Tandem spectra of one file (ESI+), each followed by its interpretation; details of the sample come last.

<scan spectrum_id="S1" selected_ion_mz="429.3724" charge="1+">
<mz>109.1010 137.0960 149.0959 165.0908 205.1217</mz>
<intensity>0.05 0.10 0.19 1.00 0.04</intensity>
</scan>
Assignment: Composition C29H49O2+; not identified further. RT 495 s.
Peak formulas, by exact mass: 109.1010 = C8H13+ | 137.0960 = C9H13O+ | 149.0959 = C10H13O+ | 165.0908 = C10H13O2+ | 205.1217 = C13H17O2+

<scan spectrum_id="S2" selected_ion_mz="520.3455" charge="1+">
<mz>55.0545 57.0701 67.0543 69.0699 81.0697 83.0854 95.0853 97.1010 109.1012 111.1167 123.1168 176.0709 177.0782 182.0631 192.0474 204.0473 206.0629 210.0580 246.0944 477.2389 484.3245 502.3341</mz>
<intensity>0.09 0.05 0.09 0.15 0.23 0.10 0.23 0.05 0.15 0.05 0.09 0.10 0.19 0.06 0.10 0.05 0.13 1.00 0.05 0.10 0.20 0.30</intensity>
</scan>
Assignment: Formula only (level 4): ion C30H50NO4S+; adduct uncertain. RT 496 s.
Peak formulas, by exact mass: 55.0545 = C4H7+ | 57.0701 = C4H9+ | 67.0543 = C5H7+ | 69.0699 = C5H9+ | 81.0697 = C6H9+ | 83.0854 = C6H11+ | 95.0853 = C7H11+ | 97.1010 = C7H13+ | 109.1012 = C8H13+ | 111.1167 = C8H15+ | 123.1168 = C9H15+ | 176.0709 = C10H10NO2+ | 177.0782 = C10H11NO2+• | 182.0631 = C9H12NOS+ | 192.0474 = C10H10NOS+ | 204.0473 = C11H10NOS+ | 206.0629 = C11H12NOS+ | 210.0580 = C10H12NO2S+ | 246.0944 = C14H16NOS+ | 484.3245 = C30H46NO2S+ (2 H2O lost) | 502.3341 = C30H48NO3S+ (H2O lost)

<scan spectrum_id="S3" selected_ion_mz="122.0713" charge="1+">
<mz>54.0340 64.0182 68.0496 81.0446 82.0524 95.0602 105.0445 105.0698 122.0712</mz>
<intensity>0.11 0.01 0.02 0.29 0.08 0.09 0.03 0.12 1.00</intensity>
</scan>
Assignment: Composition C6H8N3+; not identified further. RT 497 s.
Peak formulas, by exact mass: 54.0340 = C3H4N+ (C3H4N2 lost) | 64.0182 = C4H2N+ (C2H6N2 lost) | 68.0496 = C4H6N+ (C2H2N2 lost) | 81.0446 = C4H5N2+ (C2H3N lost) | 95.0602 = C5H7N2+ (HCN lost) | 105.0445 = C6H5N2+ (NH3 lost) | 122.0712 = precursor

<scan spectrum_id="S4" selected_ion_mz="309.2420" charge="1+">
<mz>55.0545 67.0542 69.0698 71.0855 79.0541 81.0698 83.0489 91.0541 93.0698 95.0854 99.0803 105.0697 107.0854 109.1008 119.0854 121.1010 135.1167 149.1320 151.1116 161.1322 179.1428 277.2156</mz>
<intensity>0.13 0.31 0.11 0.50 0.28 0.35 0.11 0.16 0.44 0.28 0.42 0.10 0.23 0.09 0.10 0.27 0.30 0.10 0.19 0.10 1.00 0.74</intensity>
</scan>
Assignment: Composition C19H33O3+; not identified further. Likely class: Fatty Acyls. RT 497 s.
Peak formulas, by exact mass: 55.0545 = C4H7+ | 67.0542 = C5H7+ | 69.0698 = C5H9+ | 71.0855 = C5H11+ | 79.0541 = C6H7+ | 81.0698 = C6H9+ | 83.0489 = C5H7O+ | 91.0541 = C7H7+ | 93.0698 = C7H9+ | 95.0854 = C7H11+ | 99.0803 = C6H11O+ | 105.0697 = C8H9+ | 107.0854 = C8H11+ | 109.1008 = C8H13+ | 119.0854 = C9H11+ (C10H22O3 lost) | 121.1010 = C9H13+ (C10H20O3 lost) | 135.1167 = C10H15+ (C9H18O3 lost) | 149.1320 = C11H17+ (C8H16O3 lost) | 151.1116 = C10H15O+ (C9H18O2 lost) | 161.1322 = C12H17+ (C7H16O3 lost) | 179.1428 = C12H19O+ (C7H14O2 lost) | 277.2156 = C18H29O2+ (CH4O lost)

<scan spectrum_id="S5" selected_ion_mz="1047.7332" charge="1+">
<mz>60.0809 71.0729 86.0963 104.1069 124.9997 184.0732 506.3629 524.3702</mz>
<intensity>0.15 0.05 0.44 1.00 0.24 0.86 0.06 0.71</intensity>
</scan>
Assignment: Composition C52H109N2O14P2+; not identified further. RT 498 s.
Peak formulas, by exact mass: 60.0809 = C3H10N+ | 86.0963 = C5H12N+ | 104.1069 = C5H14NO+ | 124.9997 = C2H6O4P+ | 184.0732 = C5H15NO4P+ | 506.3629 = C33H48NO3+

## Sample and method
Organism or sample type: Mus musculus
Instrument: Q Exactive
Data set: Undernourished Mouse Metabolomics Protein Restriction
